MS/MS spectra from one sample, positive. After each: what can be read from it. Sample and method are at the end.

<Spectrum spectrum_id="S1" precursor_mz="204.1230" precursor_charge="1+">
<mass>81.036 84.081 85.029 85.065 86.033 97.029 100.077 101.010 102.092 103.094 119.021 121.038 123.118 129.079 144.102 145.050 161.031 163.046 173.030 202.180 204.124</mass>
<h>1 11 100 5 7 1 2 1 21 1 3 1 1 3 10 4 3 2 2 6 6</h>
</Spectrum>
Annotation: Composition C9H18NO4+; not identified further. Retention 0.3 min.
Peaks:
m/z 84.081 C5H10N+
m/z 85.029 C4H5O2+
m/z 85.065 C5H9O+
m/z 102.092 C5H12NO+
m/z 144.102 C7H14NO2+
m/z 145.050 C6H9O4+
m/z 204.124 C9H18NO4+ (precursor)

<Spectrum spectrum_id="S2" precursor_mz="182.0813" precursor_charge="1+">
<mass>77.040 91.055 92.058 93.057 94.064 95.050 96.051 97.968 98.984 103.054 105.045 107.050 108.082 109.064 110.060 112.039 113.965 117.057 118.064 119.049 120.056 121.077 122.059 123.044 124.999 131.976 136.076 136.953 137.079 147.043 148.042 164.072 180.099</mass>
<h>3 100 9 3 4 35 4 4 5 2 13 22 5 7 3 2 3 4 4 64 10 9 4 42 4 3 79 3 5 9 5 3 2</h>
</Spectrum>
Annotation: [M+H]+ of C9H11NO3. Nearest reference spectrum Tyrosine, NC(Cc1ccc(O)cc1)C(=O)O; the fit is partial, so an isomer is as likely. Ambiguous: 3-Hydroxyphenylalanine (NC(Cc1cccc(O)c1)C(=O)O) fits too. (Carboxylic acids and derivatives). Retention 0.4 min.
Peaks:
m/z 77.040 C6H5+
m/z 91.055 C7H7+
m/z 95.050 C6H7O+
m/z 103.054 C8H7+
m/z 107.050 C7H7O+
m/z 118.064 C8H8N+
m/z 119.049 C8H7O+
m/z 123.044 C7H7O2+
m/z 136.076 C8H10NO+
m/z 147.043 C9H7O2+

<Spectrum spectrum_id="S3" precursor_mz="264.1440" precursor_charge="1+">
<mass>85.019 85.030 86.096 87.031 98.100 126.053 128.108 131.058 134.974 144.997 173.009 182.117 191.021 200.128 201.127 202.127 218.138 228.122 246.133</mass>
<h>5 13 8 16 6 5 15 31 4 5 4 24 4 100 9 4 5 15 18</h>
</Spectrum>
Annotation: Likely formula C11H21NO6 ([M+H]+, ion C11H22NO6+). Likely class: Carboxylic acids and derivatives. Retention 0.5 min.
Candidates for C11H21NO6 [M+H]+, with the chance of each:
CC(C)CC(NCC(=O)C(O)C(O)CO)C(=O)O: 0.19
CC(C)CC(NCC1(O)OCC(O)C1O)C(=O)O (in silico): 0.16
other: 0.65
Peaks:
m/z 85.030 C4H5O2+
m/z 86.096 C5H12N+
m/z 128.108 C7H14NO+
m/z 182.117 C10H16NO2+
m/z 200.128 C10H18NO3+
m/z 218.138 C10H20NO4+
m/z 228.122 C11H18NO4+
m/z 246.133 C11H20NO5+

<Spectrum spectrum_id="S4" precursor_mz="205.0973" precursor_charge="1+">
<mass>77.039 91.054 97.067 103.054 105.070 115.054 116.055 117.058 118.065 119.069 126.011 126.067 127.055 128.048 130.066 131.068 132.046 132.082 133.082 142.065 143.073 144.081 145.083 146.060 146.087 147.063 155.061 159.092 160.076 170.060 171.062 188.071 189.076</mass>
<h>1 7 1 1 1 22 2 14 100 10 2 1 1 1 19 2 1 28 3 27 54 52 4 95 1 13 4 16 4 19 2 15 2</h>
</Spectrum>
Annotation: Putatively Tryptophan (C11H12N2O2, [M+H]+): NC(Cc1c[nH]c2ccccc12)C(=O)O. Compound class: Indoles and derivatives. Retention 0.9 min.
Peaks:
m/z 91.054 C7H7+
m/z 115.054 C9H7+
m/z 118.065 C8H8N+ (piece *c1c[nH]c2ccccc12)
m/z 127.055 C10H7+
m/z 130.066 C9H8N+ indolylmethyl (quinolinium)
m/z 132.082 C9H10N+ (piece *Cc1c[nH]c2ccccc12)
m/z 142.065 C10H8N+
m/z 144.081 C10H10N+
m/z 146.060 C9H8NO+
m/z 159.092 C10H11N2+ tryptophan immonium
m/z 170.060 C11H8NO+
m/z 188.071 C11H10NO2+

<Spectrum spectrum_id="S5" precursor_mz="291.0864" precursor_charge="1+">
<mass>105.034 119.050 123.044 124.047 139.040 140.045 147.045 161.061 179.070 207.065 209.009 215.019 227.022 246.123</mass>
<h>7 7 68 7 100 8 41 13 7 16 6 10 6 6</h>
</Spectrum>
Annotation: [M+H]+, C15H14O6, Oc1cc(O)c2c(c1)OC(c1ccc(O)c(O)c1)C(O)C2, epicatechin [level 2] Could also be 3`,4,4`,5,7-Pentahydroxyflavan (Oc1cc(O)c2c(c1)OC(c1ccc(O)c(O)c1)CC2O). (Phenylpropanoids and polyketides > Flavonoids). Retention 1.3 min.
Peaks:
m/z 119.050 C8H7O+
m/z 123.044 C7H7O2+
m/z 139.040 C7H7O3+
m/z 147.045 C9H7O2+
m/z 161.061 C10H9O2+
m/z 179.070 C10H11O3+
m/z 207.065 C11H11O4+

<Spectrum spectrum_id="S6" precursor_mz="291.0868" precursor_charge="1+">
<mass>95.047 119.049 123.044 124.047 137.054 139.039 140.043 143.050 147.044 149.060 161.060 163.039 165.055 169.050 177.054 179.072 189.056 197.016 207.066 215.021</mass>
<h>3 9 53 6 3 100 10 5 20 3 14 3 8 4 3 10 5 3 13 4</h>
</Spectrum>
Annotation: Neutral formula C15H14O6 ([M+H]+); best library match epicatechin, SMILES Oc1cc(O)c2c(c1)OC(c1ccc(O)c(O)c1)C(O)C2. Ambiguous: 3`,4,4`,5,7-Pentahydroxyflavan (Oc1cc(O)c2c(c1)OC(c1ccc(O)c(O)c1)CC2O) fits too. (Phenylpropanoids and polyketides > Flavonoids). Retention 1.3 min.
Peaks:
m/z 119.049 C8H7O+
m/z 123.044 C7H7O2+
m/z 139.039 C7H7O3+
m/z 143.050 C10H7O+
m/z 147.044 C9H7O2+
m/z 161.060 C10H9O2+
m/z 163.039 C9H7O3+
m/z 165.055 C9H9O3+
m/z 169.050 C8H9O4+
m/z 177.054 C10H9O3+
m/z 179.072 C10H11O3+
m/z 189.056 C11H9O3+
m/z 207.066 C11H11O4+

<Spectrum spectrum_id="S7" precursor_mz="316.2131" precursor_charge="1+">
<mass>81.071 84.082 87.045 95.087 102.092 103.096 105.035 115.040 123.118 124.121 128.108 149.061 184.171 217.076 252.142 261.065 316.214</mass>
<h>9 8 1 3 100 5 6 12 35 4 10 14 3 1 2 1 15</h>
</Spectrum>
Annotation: Likely formula C16H29NO5 ([M+H]+, ion C16H30NO5+). Likely class: Fatty Acyls. Retention 2.3 min.
Candidates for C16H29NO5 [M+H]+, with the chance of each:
COC(=O)CCC(=O)OCCN1C(C)(C)CC(O)CC1(C)C: 0.11
CC1(C)CC(OC(=O)CCCC(=O)O)CC(C)(C)N1CCO (in silico): 0.03
COC(=O)CCC(=O)OC1CC(C)(C)N(CCO)C(C)(C)C1 (in silico): 0.03
other: 0.83
Peaks:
m/z 81.071 C6H9+
m/z 84.082 C5H10N+
m/z 102.092 C5H12NO+
m/z 105.035 C7H5O+
m/z 115.040 C5H7O3+
m/z 123.118 C9H15+
m/z 128.108 C7H14NO+
m/z 149.061 C9H9O2+
m/z 316.214 C16H30NO5+ (precursor)

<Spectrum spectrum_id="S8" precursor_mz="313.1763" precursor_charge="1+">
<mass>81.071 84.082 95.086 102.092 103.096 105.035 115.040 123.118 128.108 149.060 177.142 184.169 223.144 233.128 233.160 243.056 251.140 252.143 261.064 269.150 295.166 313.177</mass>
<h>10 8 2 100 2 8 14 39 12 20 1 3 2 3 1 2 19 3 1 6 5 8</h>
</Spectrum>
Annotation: C15H25N2O5+ fits the precursor and fragments; [M+H]+ of C15H24N2O5. Structure not assigned. Retention 2.4 min.
Peaks:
m/z 81.071 C6H9+
m/z 84.082 C5H10N+
m/z 102.092 C5H12NO+
m/z 105.035 C7H5O+
m/z 115.040 C5H7O3+
m/z 123.118 C9H15+
m/z 128.108 C7H14NO+
m/z 149.060 C9H9O2+
m/z 251.140 C13H19N2O3+
m/z 269.150 C13H21N2O4+
m/z 295.166 C15H23N2O4+
m/z 313.177 C15H25N2O5+ (precursor)

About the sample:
Organism: Homo sapiens
Instrument: maXis
Preparation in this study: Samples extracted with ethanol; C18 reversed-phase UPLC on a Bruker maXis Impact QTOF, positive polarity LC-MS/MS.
Sample metadata: clinical group: healthy late preterm infant; material: oral cavity swab; method: C18 RP-UPLC maXis Impact positive mode
Tags: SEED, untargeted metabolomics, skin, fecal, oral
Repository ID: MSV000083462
